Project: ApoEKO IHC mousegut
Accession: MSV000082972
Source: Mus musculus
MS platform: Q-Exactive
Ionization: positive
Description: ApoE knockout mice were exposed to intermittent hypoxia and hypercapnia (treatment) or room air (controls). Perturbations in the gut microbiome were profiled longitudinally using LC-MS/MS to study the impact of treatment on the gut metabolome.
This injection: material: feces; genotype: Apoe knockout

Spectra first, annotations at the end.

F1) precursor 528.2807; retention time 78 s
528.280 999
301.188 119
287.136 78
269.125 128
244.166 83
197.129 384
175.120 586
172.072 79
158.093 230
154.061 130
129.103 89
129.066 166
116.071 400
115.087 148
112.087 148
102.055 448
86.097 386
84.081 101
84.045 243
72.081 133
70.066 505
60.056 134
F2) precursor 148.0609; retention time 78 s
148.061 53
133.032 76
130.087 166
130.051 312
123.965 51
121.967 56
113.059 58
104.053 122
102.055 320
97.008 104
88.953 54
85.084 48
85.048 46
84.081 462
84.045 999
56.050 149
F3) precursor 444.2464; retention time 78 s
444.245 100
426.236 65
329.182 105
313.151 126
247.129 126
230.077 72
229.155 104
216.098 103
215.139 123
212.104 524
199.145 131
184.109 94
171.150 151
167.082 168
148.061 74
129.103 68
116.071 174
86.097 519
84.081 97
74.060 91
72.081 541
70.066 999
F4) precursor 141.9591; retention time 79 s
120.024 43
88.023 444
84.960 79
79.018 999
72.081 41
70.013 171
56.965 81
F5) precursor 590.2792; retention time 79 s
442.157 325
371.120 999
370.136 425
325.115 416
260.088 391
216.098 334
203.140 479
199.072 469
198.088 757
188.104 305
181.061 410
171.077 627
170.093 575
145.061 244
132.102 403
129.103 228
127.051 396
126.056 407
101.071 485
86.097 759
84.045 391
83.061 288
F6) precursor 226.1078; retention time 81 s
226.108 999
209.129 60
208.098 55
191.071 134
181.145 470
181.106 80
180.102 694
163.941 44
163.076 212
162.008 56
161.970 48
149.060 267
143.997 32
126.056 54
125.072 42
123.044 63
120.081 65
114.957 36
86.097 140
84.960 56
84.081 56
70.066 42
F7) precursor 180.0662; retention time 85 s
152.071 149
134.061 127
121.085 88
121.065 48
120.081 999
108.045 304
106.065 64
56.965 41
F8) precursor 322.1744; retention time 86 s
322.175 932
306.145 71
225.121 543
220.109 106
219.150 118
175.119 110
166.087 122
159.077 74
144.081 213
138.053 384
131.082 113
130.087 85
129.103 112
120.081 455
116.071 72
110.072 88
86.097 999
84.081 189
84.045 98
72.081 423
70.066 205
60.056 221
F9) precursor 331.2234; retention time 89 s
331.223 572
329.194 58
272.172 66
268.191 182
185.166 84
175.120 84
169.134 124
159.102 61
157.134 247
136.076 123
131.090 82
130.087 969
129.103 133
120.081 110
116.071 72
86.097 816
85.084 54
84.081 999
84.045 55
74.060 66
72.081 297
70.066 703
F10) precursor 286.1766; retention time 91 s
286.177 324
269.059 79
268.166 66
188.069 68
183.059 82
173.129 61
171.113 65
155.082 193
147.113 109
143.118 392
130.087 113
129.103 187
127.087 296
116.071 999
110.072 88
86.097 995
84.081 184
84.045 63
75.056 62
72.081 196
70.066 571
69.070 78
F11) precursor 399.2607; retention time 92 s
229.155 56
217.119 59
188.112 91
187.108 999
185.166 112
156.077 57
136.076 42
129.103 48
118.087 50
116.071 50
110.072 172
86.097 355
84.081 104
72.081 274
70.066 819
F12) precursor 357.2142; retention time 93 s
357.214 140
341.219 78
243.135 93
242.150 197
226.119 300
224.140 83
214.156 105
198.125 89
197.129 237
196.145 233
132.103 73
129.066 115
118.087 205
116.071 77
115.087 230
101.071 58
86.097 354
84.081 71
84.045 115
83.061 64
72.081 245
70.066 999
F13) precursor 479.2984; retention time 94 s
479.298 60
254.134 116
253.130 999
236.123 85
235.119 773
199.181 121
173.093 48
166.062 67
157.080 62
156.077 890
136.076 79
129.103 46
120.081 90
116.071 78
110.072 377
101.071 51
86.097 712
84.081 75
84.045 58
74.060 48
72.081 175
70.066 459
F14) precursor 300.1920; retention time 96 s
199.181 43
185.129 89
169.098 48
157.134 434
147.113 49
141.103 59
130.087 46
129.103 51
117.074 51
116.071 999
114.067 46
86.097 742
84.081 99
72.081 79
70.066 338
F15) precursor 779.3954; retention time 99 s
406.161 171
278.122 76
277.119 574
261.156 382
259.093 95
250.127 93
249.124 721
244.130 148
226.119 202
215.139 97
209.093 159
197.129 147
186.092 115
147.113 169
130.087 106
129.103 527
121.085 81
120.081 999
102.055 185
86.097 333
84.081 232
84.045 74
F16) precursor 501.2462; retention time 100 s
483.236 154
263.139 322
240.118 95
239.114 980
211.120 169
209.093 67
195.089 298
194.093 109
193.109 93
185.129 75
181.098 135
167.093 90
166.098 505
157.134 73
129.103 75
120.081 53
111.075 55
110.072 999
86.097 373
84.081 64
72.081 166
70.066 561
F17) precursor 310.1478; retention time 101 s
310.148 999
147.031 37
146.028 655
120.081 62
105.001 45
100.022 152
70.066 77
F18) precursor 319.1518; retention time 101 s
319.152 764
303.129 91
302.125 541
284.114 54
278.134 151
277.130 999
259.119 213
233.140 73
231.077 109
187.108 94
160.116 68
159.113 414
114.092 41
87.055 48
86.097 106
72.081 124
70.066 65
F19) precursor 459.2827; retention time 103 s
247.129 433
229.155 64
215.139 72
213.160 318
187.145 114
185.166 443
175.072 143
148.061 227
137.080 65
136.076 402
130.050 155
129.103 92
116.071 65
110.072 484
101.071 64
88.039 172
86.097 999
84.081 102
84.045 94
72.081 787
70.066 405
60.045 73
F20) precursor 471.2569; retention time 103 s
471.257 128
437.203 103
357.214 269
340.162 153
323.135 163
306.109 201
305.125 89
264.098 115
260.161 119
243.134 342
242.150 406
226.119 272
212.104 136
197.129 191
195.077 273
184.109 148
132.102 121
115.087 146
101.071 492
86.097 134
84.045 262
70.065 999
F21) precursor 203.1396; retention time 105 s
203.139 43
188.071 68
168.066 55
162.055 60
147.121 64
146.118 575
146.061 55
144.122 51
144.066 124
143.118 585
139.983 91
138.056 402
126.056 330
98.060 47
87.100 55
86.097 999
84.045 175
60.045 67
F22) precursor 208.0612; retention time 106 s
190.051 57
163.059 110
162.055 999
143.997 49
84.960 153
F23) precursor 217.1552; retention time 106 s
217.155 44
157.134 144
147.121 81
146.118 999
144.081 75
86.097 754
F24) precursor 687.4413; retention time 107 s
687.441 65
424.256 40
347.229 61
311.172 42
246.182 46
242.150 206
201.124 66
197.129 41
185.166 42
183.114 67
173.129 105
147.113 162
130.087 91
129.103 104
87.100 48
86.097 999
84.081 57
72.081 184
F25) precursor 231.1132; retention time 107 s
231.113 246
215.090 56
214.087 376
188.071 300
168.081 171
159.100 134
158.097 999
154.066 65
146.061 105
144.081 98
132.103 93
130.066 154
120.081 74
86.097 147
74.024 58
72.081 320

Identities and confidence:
F1 (528.2807): C22H38N7O8+ fits the precursor and fragments; [M+H]+ of C22H37N7O8. Structure not assigned.
Assigned peaks: m/z 528.280 C22H38N7O8+ precursor | m/z 301.188 C13H25N4O4+ | m/z 287.136 C11H19N4O5+ | m/z 244.166 C11H22N3O3+ | m/z 197.129 C10H17N2O2+ | m/z 175.120 C6H15N4O2+ | m/z 172.072 C6H10N3O3+ | m/z 158.093 C6H12N3O2+ | m/z 154.061 C6H8N3O2+ | m/z 129.103 C6H13N2O+ | m/z 129.066 C5H9N2O2+ | m/z 116.071 C5H10NO2+ | m/z 115.087 C5H11N2O+ | m/z 112.087 C5H10N3+ | m/z 102.055 C4H8NO2+ | m/z 86.097 C5H12N+ | m/z 84.081 C5H10N+ | m/z 84.045 C4H6NO+ | m/z 72.081 C4H10N+ | m/z 70.066 C4H8N+
F2 (148.0609): Best structure, with high confidence: glutamic acid, NC(CCC(=O)O)C(=O)O (C5H9NO4, [M+H]+). Class: Carboxylic acids and derivatives. Confidence 0.97.
Assigned peaks: m/z 148.061 C5H10NO4+ precursor | m/z 130.051 C5H8NO3+ (H2O lost) | m/z 102.055 C4H8NO2+ (CH2O2 lost) | m/z 84.045 C4H6NO+ (CH2O2 + H2O lost) | m/z 56.050 C3H6N+ (C2H4O4 lost)
Ranked candidates for C5H9NO4 [M+H]+: glutamic acid, NC(CCC(=O)O)C(=O)O, p=0.97 | other, p=0.03
F3 (444.2464): Ion C19H34N5O7+, likely [M+H]+ of C19H33N5O7; structure open.
Assigned peaks: m/z 444.245 C19H34N5O7+ precursor | m/z 426.236 C19H32N5O6+ (H2O lost) | m/z 329.182 C14H25N4O5+ | m/z 313.151 C13H21N4O5+ | m/z 247.129 C10H19N2O5+ | m/z 230.077 C8H12N3O5+ | m/z 229.155 C11H21N2O3+ | m/z 216.098 C8H14N3O4+ | m/z 215.139 C10H19N2O3+ | m/z 212.104 C9H14N3O3+ | m/z 199.145 C10H19N2O2+ | m/z 184.109 C8H14N3O2+ | m/z 171.150 C9H19N2O+ | m/z 167.082 C8H11N2O2+ | m/z 148.061 C5H10NO4+ | m/z 129.103 C6H13N2O+ | m/z 116.071 C5H10NO2+ | m/z 86.097 C5H12N+ | m/z 84.081 C5H10N+ | m/z 74.060 C3H8NO+ | m/z 72.081 C4H10N+ | m/z 70.066 C4H8N+
F4 (141.9591): No confident match or formula.
F5 (590.2792): Ion C23H40N7O11+, likely [M+H]+ of C23H39N7O11; structure open. Class: Carboxylic acids and derivatives.
Assigned peaks: m/z 442.157 C17H24N5O9+ | m/z 371.120 C14H19N4O8+ | m/z 260.088 C9H14N3O6+ | m/z 216.098 C8H14N3O4+ | m/z 203.140 C9H19N2O3+ | m/z 198.088 C8H12N3O3+ | m/z 188.104 C7H14N3O3+ | m/z 181.061 C8H9N2O3+ | m/z 171.077 C7H11N2O3+ | m/z 170.093 C7H12N3O2+ | m/z 145.061 C5H9N2O3+ | m/z 132.102 C6H14NO2+ | m/z 129.103 C6H13N2O+ | m/z 127.051 C5H7N2O2+ | m/z 126.056 C6H8NO2+ | m/z 101.071 C4H9N2O+ | m/z 86.097 C5H12N+ | m/z 84.045 C4H6NO+ | m/z 83.061 C4H7N2+
F6 (226.1078): Composition C11H16NO4+; not identified further.
Assigned peaks: m/z 226.108 C11H16NO4+ precursor | m/z 208.098 C11H14NO3+ (H2O lost) | m/z 191.071 C11H11O3+ (H2O + NH3 lost) | m/z 180.102 C10H14NO2+ (CH2O2 lost) | m/z 163.076 C10H11O2+ (CH5NO2 lost) | m/z 149.060 C9H9O2+ (C2H7NO2 lost) | m/z 126.056 C6H8NO2+ | m/z 123.044 C7H7O2+ | m/z 120.081 C8H10N+ | m/z 86.097 C5H12N+ | m/z 84.081 C5H10N+ | m/z 70.066 C4H8N+
F7 (180.0662): Composition C9H10NO3+; not identified further. Confidence 0.99.
Assigned peaks: m/z 152.071 C8H10NO2+ (CO lost) | m/z 134.061 C8H8NO+ (CH2O2 lost) | m/z 121.065 C8H9O+ (CHNO2 lost) | m/z 108.045 C6H6NO+ (C3H4O2 lost) | m/z 106.065 C7H8N+ (C2H2O3 lost)
Ranked candidates: 2-[2-formyl-5-(hydroxymethyl)pyrrol-1-yl]propanoic acid, CC(C(=O)O)n1c(C=O)ccc1CO as [M+H-H2O]+ (in silico), p=0.12 | CC1C(=O)OCc2ccc(C=O)n21 as [M+H]+, p=0.08 | other, p=0.80
F8 (322.1744): Ion C14H25N3NaO4+, likely [M+Na]+ of C14H25N3O4; structure open. Confidence 0.94.
Assigned peaks: m/z 322.175 C14H25N3NaO4+ precursor | m/z 225.121 C9H18N2NaO3+ (C5H7NO lost) | m/z 220.109 C11H14N3O2+ | m/z 219.150 C13H19N2O+ | m/z 166.087 C9H12NO2+ | m/z 159.077 C6H11N2O3+ | m/z 144.081 C10H10N+ | m/z 138.053 C5H9NNaO2+ | m/z 131.082 C5H11N2O2+ | m/z 130.087 C6H12NO2+ | m/z 129.103 C6H13N2O+ | m/z 120.081 C8H10N+ | m/z 116.071 C5H10NO2+ | m/z 110.072 C5H8N3+ | m/z 86.097 C5H12N+ | m/z 84.081 C5H10N+ | m/z 84.045 C4H6NO+ | m/z 72.081 C4H10N+ | m/z 70.066 C4H8N+
F9 (331.2234): Ion C16H31N2O5+, likely [M+H]+ of C16H30N2O5; structure open.
Assigned peaks: m/z 331.223 C16H31N2O5+ precursor | m/z 268.191 C15H26NO3+ (CH5NO2 lost) | m/z 185.166 C10H21N2O+ | m/z 169.134 C9H17N2O+ | m/z 159.102 C8H15O3+ | m/z 157.134 C8H17N2O+ | m/z 136.076 C8H10NO+ | m/z 130.087 C6H12NO2+ | m/z 129.103 C6H13N2O+ | m/z 120.081 C8H10N+ | m/z 116.071 C5H10NO2+ | m/z 86.097 C5H12N+ | m/z 84.081 C5H10N+ | m/z 84.045 C4H6NO+ | m/z 74.060 C3H8NO+ | m/z 72.081 C4H10N+ | m/z 70.066 C4H8N+
F10 (286.1766): Ion C13H24N3O4+, likely [M+H]+ of C13H23N3O4; structure open. Class: Carboxylic acids and derivatives.
Assigned peaks: m/z 286.177 C13H24N3O4+ precursor | m/z 268.166 C13H22N3O3+ (H2O lost) | m/z 173.129 C8H17N2O2+ | m/z 171.113 C8H15N2O2+ | m/z 155.082 C7H11N2O2+ | m/z 147.113 C6H15N2O2+ | m/z 143.118 C7H15N2O+ | m/z 130.087 C6H12NO2+ | m/z 129.103 C6H13N2O+ | m/z 127.087 C6H11N2O+ | m/z 116.071 C5H10NO2+ | m/z 110.072 C5H8N3+ | m/z 86.097 C5H12N+ | m/z 84.081 C5H10N+ | m/z 84.045 C4H6NO+ | m/z 75.056 C2H7N2O+ | m/z 72.081 C4H10N+ | m/z 70.066 C4H8N+ | m/z 69.070 C5H9+
Ranked candidates for C13H23N3O4 [M+H]+: Gly-Ile-Pro, CCC(C)C(NC(=O)CN)C(=O)N1CCCC1C(=O)O, p=0.33 | CC(C)CC(N)C(=O)NCC(=O)N1CCCC1C(=O)O, p=0.04 | Gly-Leu-Pro, CC(C)CC(NC(=O)CN)C(=O)N1CCCC1C(=O)O, p=0.04 | other, p=0.59
F11 (399.2607): Ion C19H35N4O5+, likely [M+H]+ of C19H34N4O5; structure open. Class: Polypeptides. Confidence 0.97.
Assigned peaks: m/z 229.155 C11H21N2O3+ | m/z 217.119 C9H17N2O4+ | m/z 187.108 C8H15N2O3+ | m/z 185.166 C10H21N2O+ | m/z 156.077 C6H10N3O2+ | m/z 136.076 C8H10NO+ | m/z 129.103 C6H13N2O+ | m/z 118.087 C5H12NO2+ | m/z 116.071 C5H10NO2+ | m/z 110.072 C5H8N3+ | m/z 86.097 C5H12N+ | m/z 84.081 C5H10N+ | m/z 72.081 C4H10N+ | m/z 70.066 C4H8N+
Ranked candidates for C19H34N4O5 [M+H]+: CC(C)CC(N)C(=O)NC(C(=O)N1CCCC1C(=O)NC(C)C(=O)O)C(C)C (in silico), p=0.06 | CCC(C)C(N)C(=O)NC(C(=O)N1CCCC1C(=O)NC(C)C(=O)O)C(C)C (in silico), p=0.04 | CCC(C)C(NC(=O)C(N)C(C)C)C(=O)N1CCCC1C(=O)NC(C)C(=O)O (in silico), p=0.04 | other, p=0.86
F12 (357.2142): Ion C16H29N4O5+, likely [M+H]+ of C16H28N4O5; structure open. Class: Carboxylic acids and derivatives.
Assigned peaks: m/z 357.214 C16H29N4O5+ precursor | m/z 243.135 C11H19N2O4+ | m/z 242.150 C11H20N3O3+ | m/z 226.119 C10H16N3O3+ | m/z 224.140 C11H18N3O2+ | m/z 214.156 C10H20N3O2+ | m/z 198.125 C9H16N3O2+ | m/z 197.129 C10H17N2O2+ | m/z 196.145 C10H18N3O+ | m/z 132.103 C6H14NO2+ | m/z 129.066 C5H9N2O2+ | m/z 118.087 C5H12NO2+ | m/z 116.071 C5H10NO2+ | m/z 115.087 C5H11N2O+ | m/z 101.071 C4H9N2O+ | m/z 86.097 C5H12N+ | m/z 84.081 C5H10N+ | m/z 84.045 C4H6NO+ | m/z 83.061 C4H7N2+ | m/z 72.081 C4H10N+ | m/z 70.066 C4H8N+
Ranked candidates for C16H28N4O5 [M+H]+: Gln-Leu-Pro, CC(C)CC(NC(=O)C(N)CCC(N)=O)C(=O)N1CCCC1C(=O)O, p=0.12 | Gln-Ile-Pro, CCC(C)C(NC(=O)C(N)CCC(N)=O)C(=O)N1CCCC1C(=O)O, p=0.08 | other, p=0.80
F13 (479.2984): Composition C23H39N6O5+; not identified further. Class: Polypeptides. Confidence 0.99.
Assigned peaks: m/z 479.298 C23H39N6O5+ precursor | m/z 253.130 C11H17N4O3+ | m/z 235.119 C11H15N4O2+ | m/z 199.181 C11H23N2O+ | m/z 173.093 C7H13N2O3+ | m/z 166.062 C7H8N3O2+ | m/z 156.077 C6H10N3O2+ | m/z 136.076 C8H10NO+ | m/z 129.103 C6H13N2O+ | m/z 120.081 C8H10N+ | m/z 116.071 C5H10NO2+ | m/z 110.072 C5H8N3+ | m/z 101.071 C4H9N2O+ | m/z 86.097 C5H12N+ | m/z 84.081 C5H10N+ | m/z 84.045 C4H6NO+ | m/z 74.060 C3H8NO+ | m/z 72.081 C4H10N+ | m/z 70.066 C4H8N+
F14 (300.1920): Ion C14H26N3O4+, likely [M+H]+ of C14H25N3O4; structure open. Confidence 0.98.
Assigned peaks: m/z 199.181 C11H23N2O+ | m/z 185.129 C9H17N2O2+ | m/z 169.098 C8H13N2O2+ | m/z 157.134 C8H17N2O+ | m/z 147.113 C6H15N2O2+ | m/z 141.103 C7H13N2O+ | m/z 130.087 C6H12NO2+ | m/z 129.103 C6H13N2O+ | m/z 116.071 C5H10NO2+ | m/z 114.067 C4H8N3O+ | m/z 86.097 C5H12N+ | m/z 84.081 C5H10N+ | m/z 72.081 C4H10N+ | m/z 70.066 C4H8N+
Ranked candidates for C14H25N3O4 [M+H]+: Ala-Ile-Pro, CCC(C)C(NC(=O)C(C)N)C(=O)N1CCCC1C(=O)O, p=0.50 | Ala-Leu-Pro, CC(C)CC(NC(=O)C(C)N)C(=O)N1CCCC1C(=O)O, p=0.04 | Leu-Ala-Pro, CC(C)CC(N)C(=O)NC(C)C(=O)N1CCCC1C(=O)O, p=0.03 | other, p=0.43
F15 (779.3954): Composition C35H55N8O12+; not identified further. Class: Carboxylic acids and derivatives.
Assigned peaks: m/z 277.119 C14H17N2O4+ | m/z 261.156 C10H21N4O4+ | m/z 259.093 C10H15N2O6+ | m/z 249.124 C13H17N2O3+ | m/z 244.130 C10H18N3O4+ | m/z 226.119 C10H16N3O3+ | m/z 215.139 C10H19N2O3+ | m/z 209.093 C10H13N2O3+ | m/z 197.129 C10H17N2O2+ | m/z 186.092 C12H12NO+ | m/z 147.113 C6H15N2O2+ | m/z 130.087 C6H12NO2+ | m/z 129.103 C6H13N2O+ | m/z 120.081 C8H10N+ | m/z 102.055 C4H8NO2+ | m/z 86.097 C5H12N+ | m/z 84.081 C5H10N+ | m/z 84.045 C4H6NO+
F16 (501.2462): Ion C24H33N6O6+, likely [M+H]+ of C24H32N6O6; structure open. Class: Polypeptides. Confidence 1.00.
Assigned peaks: m/z 483.236 C24H31N6O5+ (H2O lost) | m/z 263.139 C14H19N2O3+ | m/z 239.114 C10H15N4O3+ | m/z 211.120 C9H15N4O2+ | m/z 209.093 C10H13N2O3+ | m/z 195.089 C8H11N4O2+ | m/z 194.093 C9H12N3O2+ | m/z 193.109 C9H13N4O+ | m/z 185.129 C9H17N2O2+ | m/z 181.098 C9H13N2O2+ | m/z 167.093 C7H11N4O+ | m/z 166.098 C8H12N3O+ | m/z 157.134 C8H17N2O+ | m/z 129.103 C6H13N2O+ | m/z 120.081 C8H10N+ | m/z 110.072 C5H8N3+ | m/z 86.097 C5H12N+ | m/z 84.081 C5H10N+ | m/z 72.081 C4H10N+ | m/z 70.066 C4H8N+
Ranked candidates for C24H32N6O6 [M+H]+: CC(O)C(NC(=O)C(N)Cc1cnc[nH]1)C(=O)N1CCCC1C(=O)NC(Cc1ccccc1)C(=O)O (in silico), p=0.21 | other, p=0.79
F17 (310.1478): Formula C16H23NO3S ([M+H]+), rings plus double bonds: 6. No structure assigned.
Assigned peaks: m/z 310.148 C16H24NO3S+ precursor | m/z 146.028 C5H8NO2S+ | m/z 120.081 C8H10N+ | m/z 105.001 C3H5O2S+ | m/z 100.022 C4H6NS+ | m/z 70.066 C4H8N+
F18 (319.1518): Ion formula probably C14H19N6O3+.
Assigned peaks: m/z 319.152 C14H19N6O3+ precursor | m/z 302.125 C14H16N5O3+ (NH3 lost) | m/z 284.114 C14H14N5O2+ (H2O + NH3 lost) | m/z 277.130 C13H17N4O3+ (CH2N2 lost) | m/z 259.119 C13H15N4O2+ (CH4N2O lost) | m/z 233.140 C12H17N4O+ (C2H2N2O2 lost) | m/z 231.077 C12H11N2O3+ (C2H8N4 lost) | m/z 187.108 C8H15N2O3+ | m/z 159.113 C7H15N2O2+ | m/z 114.092 C6H12NO+ | m/z 87.055 C3H7N2O+ | m/z 86.097 C5H12N+ | m/z 72.081 C4H10N+ | m/z 70.066 C4H8N+
F19 (459.2827): Ion C21H39N4O7+, likely [M+H]+ of C21H38N4O7; structure open. Class: Polypeptides.
Assigned peaks: m/z 247.129 C10H19N2O5+ | m/z 229.155 C11H21N2O3+ | m/z 215.139 C10H19N2O3+ | m/z 213.160 C11H21N2O2+ | m/z 187.145 C9H19N2O2+ | m/z 185.166 C10H21N2O+ | m/z 175.072 C6H11N2O4+ | m/z 148.061 C5H10NO4+ | m/z 136.076 C8H10NO+ | m/z 130.050 C5H8NO3+ | m/z 129.103 C6H13N2O+ | m/z 116.071 C5H10NO2+ | m/z 110.072 C5H8N3+ | m/z 101.071 C4H9N2O+ | m/z 88.039 C3H6NO2+ | m/z 86.097 C5H12N+ | m/z 84.081 C5H10N+ | m/z 84.045 C4H6NO+ | m/z 72.081 C4H10N+ | m/z 70.066 C4H8N+ | m/z 60.045 C2H6NO+
F20 (471.2569): Ion C20H35N6O7+, likely [M+H]+ of C20H34N6O7; structure open. Confidence 1.00.
Assigned peaks: m/z 471.257 C20H35N6O7+ precursor | m/z 357.214 C16H29N4O5+ | m/z 340.162 C14H22N5O5+ | m/z 323.135 C14H19N4O5+ | m/z 264.098 C12H14N3O4+ | m/z 260.161 C11H22N3O4+ | m/z 243.134 C11H19N2O4+ | m/z 242.150 C11H20N3O3+ | m/z 226.119 C10H16N3O3+ | m/z 212.104 C9H14N3O3+ | m/z 197.129 C10H17N2O2+ | m/z 195.077 C9H11N2O3+ | m/z 184.109 C8H14N3O2+ | m/z 132.102 C6H14NO2+ | m/z 115.087 C5H11N2O+ | m/z 101.071 C4H9N2O+ | m/z 86.097 C5H12N+ | m/z 84.045 C4H6NO+ | m/z 70.065 C4H8N+
Ranked candidates for C20H34N6O7 [M+H]+: CC(C)CC(NC(=O)C(CCC(N)=O)NC(=O)C1CCCN1C(=O)C(N)CC(N)=O)C(=O)O (in silico), p=0.09 | CCC(C)C(NC(=O)C(CCC(N)=O)NC(=O)C1CCCN1C(=O)C(N)CC(N)=O)C(=O)O (in silico), p=0.04 | other, p=0.87
F21 (203.1396): Level 3: related to the [M+H]+ ion of Gly-Ile, CCC(C)C(NC(=O)CN)C(=O)O, with +CH2 (+14.0157 Da). Ion C9H19N2O3+, neutral C9H18N2O3. The scaffold is a hypothesis.
Assigned peaks: m/z 203.139 C9H19N2O3+ precursor | m/z 146.118 C7H16NO2+ (C2H3NO lost) | m/z 144.066 C6H10NO3+ (C3H9N lost) | m/z 143.118 C7H15N2O+ (C2H4O2 lost) | m/z 126.056 C6H8NO2+ (C3H11NO lost) | m/z 98.060 C5H8NO+ | m/z 86.097 C5H12N+ | m/z 84.045 C4H6NO+ | m/z 60.045 C2H6NO+
F22 (208.0612): Ion C10H10NO4+, likely [M+H]+ of C10H9NO4; structure open.
Assigned peaks: m/z 190.051 C10H8NO3+ (H2O lost) | m/z 162.055 C9H8NO2+ (CH2O2 lost)
F23 (217.1552): Ion C10H21N2O3+, likely [M+H]+ of C10H20N2O3; structure open. Class: Carboxylic acids and derivatives. Confidence 0.99.
Assigned peaks: m/z 217.155 C10H21N2O3+ precursor | m/z 157.134 C8H17N2O+ (C2H4O2 lost) | m/z 146.118 C7H16NO2+ (C3H5NO lost) | m/z 86.097 C5H12N+
F24 (687.4413): Ion C31H59N8O9+, likely [M+H]+ of C31H58N8O9; structure open. Class: Carboxylic acids and derivatives. Confidence 0.92.
Assigned peaks: m/z 687.441 C31H59N8O9+ precursor | m/z 347.229 C15H31N4O5+ | m/z 246.182 C11H24N3O3+ | m/z 242.150 C11H20N3O3+ | m/z 201.124 C9H17N2O3+ | m/z 197.129 C10H17N2O2+ | m/z 185.166 C10H21N2O+ | m/z 183.114 C9H15N2O2+ | m/z 173.129 C8H17N2O2+ | m/z 147.113 C6H15N2O2+ | m/z 130.087 C6H12NO2+ | m/z 129.103 C6H13N2O+ | m/z 86.097 C5H12N+ | m/z 84.081 C5H10N+ | m/z 72.081 C4H10N+
Ranked candidates for C31H58N8O9 [M+H]+: CCC(C)C(N)C(=O)NC(CCC(N)=O)C(=O)NC(C(=O)NC(C(=O)NC(C(=O)NC(CCCCN)C(=O)O)C(C)C)C(C)O)C(C)C (in silico), p=0.10 | other, p=0.90
F25 (231.1132): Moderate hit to Tetrahydroharman-3-carboxylic acid, [nH]1c2c(c3ccccc13)CC(C(=O)O)NC2C; C13H14N2O2 as [M+H]+. The formula is firmer than the structure. Compound class: Alkaloids and derivatives > Harmala alkaloids.
Assigned peaks: m/z 231.113 C13H15N2O2+ precursor | m/z 214.087 C13H12NO2+ (NH3 lost) | m/z 188.071 C11H10NO2+ (C2H5N lost) | m/z 168.081 C12H10N+ (CH5NO2 lost) | m/z 158.097 C11H12N+ (C2H3NO2 lost) | m/z 154.066 C11H8N+ (C2H7NO2 lost) | m/z 146.061 C9H8NO+ (C4H7NO lost) | m/z 144.081 C10H10N+ (C3H5NO2 lost) | m/z 130.066 C9H8N+ | m/z 74.024 C2H4NO2+
